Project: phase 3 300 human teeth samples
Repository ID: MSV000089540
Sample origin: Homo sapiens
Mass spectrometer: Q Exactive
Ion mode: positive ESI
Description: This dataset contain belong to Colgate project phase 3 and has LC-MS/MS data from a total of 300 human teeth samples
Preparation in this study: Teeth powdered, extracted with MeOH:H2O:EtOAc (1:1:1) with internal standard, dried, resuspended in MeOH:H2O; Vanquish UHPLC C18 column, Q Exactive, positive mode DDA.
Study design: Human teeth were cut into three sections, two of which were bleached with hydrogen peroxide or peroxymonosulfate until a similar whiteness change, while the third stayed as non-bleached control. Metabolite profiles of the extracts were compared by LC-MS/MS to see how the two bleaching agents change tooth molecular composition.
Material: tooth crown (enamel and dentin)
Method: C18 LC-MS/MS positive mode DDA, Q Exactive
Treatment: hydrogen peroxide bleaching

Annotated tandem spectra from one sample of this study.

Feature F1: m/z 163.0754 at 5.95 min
163.0756 | 34% "C10H11O2+ (precursor)" / 106.0371 | 16% / 105.0337 | 100% "C7H5O+ loss of C3H6O"
Interpretation: Ion formula C10H11O2+; adduct and structure open. May be an in-source fragment. Confidence 1.00.

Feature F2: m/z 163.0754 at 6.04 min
163.0756 | 33% "C10H11O2+ (precursor)" / 106.0371 | 16% / 105.0337 | 100% "C7H5O+ loss of C3H6O"
Interpretation: Ion formula C10H11O2+; adduct and structure open. May be an in-source fragment. Confidence 1.00.

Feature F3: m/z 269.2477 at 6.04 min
191.1805 | 22% "C14H23+ loss of C3H10O2" / 177.1635 | 10% / 163.1483 | 21% / 151.1487 | 13% "C11H19+"
149.1328 | 28% / 137.1324 | 34% "C10H17+" / 135.1171 | 20% "C10H15+" / 127.1124 | 21% "C8H15O+"
123.1171 | 67% "C9H15+" / 121.1016 | 16% "C9H13+" / 111.1171 | 23% "C8H15+" / 109.1014 | 100% "C8H13+"
97.1014 | 21% "C7H13+" / 95.0855 | 32% "C7H11+" / 85.0650 | 12% "C5H9O+" / 83.0856 | 24% "C6H11+"
81.0700 | 16% "C6H9+" / 69.0702 | 57% "C5H9+"
Interpretation: Ion formula C17H33O2+; adduct and structure open. Confidence 1.00.

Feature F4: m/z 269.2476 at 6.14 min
165.1641 | 20% "C12H21+" / 163.1485 | 30% / 151.1485 | 22% "C11H19+" / 149.1329 | 50%
137.1329 | 22% "C10H17+" / 135.1171 | 27% "C10H15+" / 127.1124 | 37% "C8H15O+" / 123.1170 | 77% "C9H15+"
121.1016 | 22% "C9H13+" / 111.1171 | 34% "C8H15+" / 109.1015 | 73% "C8H13+" / 97.1013 | 19% "C7H13+"
95.0857 | 40% "C7H11+" / 83.0858 | 28% "C6H11+" / 69.0703 | 100% "C5H9+" / 57.0704 | 21% "C4H9+"
57.0341 | 21% "C3H5O+" / 55.0547 | 17% "C4H7+"
Interpretation: Likely formula C17H32O2 ([M+H]+, ion C17H33O2+). Confidence 0.85.
Ranked candidates for C17H32O2 [M+H]+: CC(O)CC1C(C)(O)CCC2C(C)(C)CCCC21C: 16% | none of these: 84%

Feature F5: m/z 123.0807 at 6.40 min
123.0808 | 100% "C8H11O+ (precursor)" / 95.0853 | 2% "C7H11+ loss of CO" / 87.9341 | 1% / 81.0704 | 2% "C6H9+ loss of C2H2O"
79.0178 | 1% "C5H3O+ loss of C3H8" / 70.9532 | 1%
Interpretation: Ion formula C8H11O+; adduct and structure open. May be an in-source fragment. Confidence 0.99.

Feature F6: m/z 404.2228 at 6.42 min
404.2224 | 100% "C26H30NO3+ (precursor)" / 389.2000 | 2% "C25H27NO3+•" / 386.2137 | 4% "C26H28NO2+ loss of H2O" / 376.2274 | 12% "C25H30NO2+ loss of CO"
362.2131 | 4% "C24H28NO2+ loss of C2H2O" / 362.1747 | 13% "C23H24NO3+ loss of C3H6" / 361.1667 | 6% "C23H23NO3+•" / 360.2331 | 2% "C25H30NO+ loss of CO2"
334.1789 | 2% / 256.1332 | 3% "C16H18NO2+" / 254.1185 | 2% "C16H16NO2+" / 241.1236 | 1% "C16H17O2+"
163.0985 | 2% "C10H13NO+•" / 125.0967 | 2% "C8H13O+" / 123.0807 | 2% "C8H11O+" / 107.9669 | 3%
99.0444 | 2% "C5H7O2+" / 97.0647 | 2% "C6H9O+"
Interpretation: Ion formula C26H30NO3+; adduct and structure open. Confidence 0.99.

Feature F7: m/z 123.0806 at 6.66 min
123.0807 | 100% "C8H11O+ (precursor)" / 110.0867 | 2% / 95.0853 | 2% "C7H11+ loss of CO" / 71.0483 | 2%
67.0549 | 1% "C5H7+ loss of C3H4O"
Interpretation: Ion formula C8H11O+; adduct and structure open. Confidence 0.99.
Ranked candidates for C8H10O [M+H]+: 7-methylbicyclo[3.2.0]hept-3-en-6-one, CC1C(=O)C2C=CCC12: 9% | 2,3-dimethylidenehex-4-enal, C=C(C=O)C(=C)C=CC: 4% | none of these: 87%

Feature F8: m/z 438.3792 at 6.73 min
239.1493 | 20% "C10H23O6+" / 195.1231 | 5% "C8H19O5+" / 177.1125 | 10% / 151.0968 | 5% "C6H15O4+"
133.0863 | 71% / 89.0599 | 100%
Interpretation: Likely formula C23H48O6 ([M+NH4]+, ion C23H52NO6+). Confidence 0.90.
Ranked candidates for C23H48O6 [M+NH4]+: 2-[2-[2-[2-(2-tridecoxyethoxy)ethoxy]ethoxy]ethoxy]ethanol, CCCCCCCCCCCCCOCCOCCOCCOCCOCCO: 13% | CCCCCCCCCCCC(C)OCCOCCOCCOCCOCCO (in silico): 8% | CCCCCCCC(CCCCC)OCCOCCOCCOCCOCCO: 3% | none of these: 76%

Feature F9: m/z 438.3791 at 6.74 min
240.1526 | 4% / 239.1493 | 17% "C10H23O6+" / 195.1228 | 4% "C8H19O5+" / 177.1125 | 6%
151.0967 | 6% "C6H15O4+" / 134.0897 | 9% / 133.0863 | 71% / 90.0631 | 8%
89.0599 | 100%
Interpretation: Likely formula C23H48O6 ([M+NH4]+, ion C23H52NO6+). Likely class: Organooxygen compounds. Confidence 0.90.
Ranked candidates for C23H48O6 [M+NH4]+: 2-[2-[2-[2-(2-tridecoxyethoxy)ethoxy]ethoxy]ethoxy]ethanol, CCCCCCCCCCCCCOCCOCCOCCOCCOCCO: 13% | CCCCCCCCCCCC(C)OCCOCCOCCOCCOCCO (in silico): 8% | CCCCCCCC(CCCCC)OCCOCCOCCOCCOCCO: 3% | none of these: 76%

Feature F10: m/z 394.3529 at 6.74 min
195.1233 | 46% "C8H19O5+" / 177.1125 | 7% / 151.0969 | 10% "C6H15O4+" / 133.0863 | 53%
107.0705 | 8% "C4H11O3+" / 89.0598 | 100%
Interpretation: Likely formula C21H44O5 ([M+NH4]+, ion C21H48NO5+). Likely class: Organooxygen compounds. Confidence 0.98.
Ranked candidates for C21H44O5 [M+NH4]+: 2-[2-[2-(2-tridecoxyethoxy)ethoxy]ethoxy]ethanol, CCCCCCCCCCCCCOCCOCCOCCOCCO: 13% | 2-[2-[2-(2-tridecan-7-yloxyethoxy)ethoxy]ethoxy]ethanol, CCCCCCC(CCCCCC)OCCOCCOCCOCCO: 6% | CCCCCCCCCCCC(C)OCCOCCOCCOCCO (in silico): 4% | none of these: 77%

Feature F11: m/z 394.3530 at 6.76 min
196.1266 | 6% / 195.1233 | 42% "C8H19O5+" / 177.1126 | 7% / 151.0968 | 9% "C6H15O4+"
134.0897 | 5% / 133.0863 | 49% / 107.0706 | 8% "C4H11O3+" / 90.0630 | 7%
89.0599 | 100%
Interpretation: Likely formula C21H44O5 ([M+NH4]+, ion C21H48NO5+). Confidence 0.98.
Ranked candidates for C21H44O5 [M+NH4]+: 2-[2-[2-(2-tridecoxyethoxy)ethoxy]ethoxy]ethanol, CCCCCCCCCCCCCOCCOCCOCCOCCO: 13% | 2-[2-[2-(2-tridecan-7-yloxyethoxy)ethoxy]ethoxy]ethanol, CCCCCCC(CCCCCC)OCCOCCOCCOCCO: 6% | CCCCCCCCCCCC(C)OCCOCCOCCOCCO (in silico): 4% | none of these: 77%

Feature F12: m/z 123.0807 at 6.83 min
123.0808 | 100% "C8H11O+ (precursor)" / 81.0702 | 2% "C6H9+ loss of C2H2O" / 67.0546 | 1% "C5H7+ loss of C3H4O"
Interpretation: Ion formula C8H11O+; adduct and structure open. Confidence 0.99.
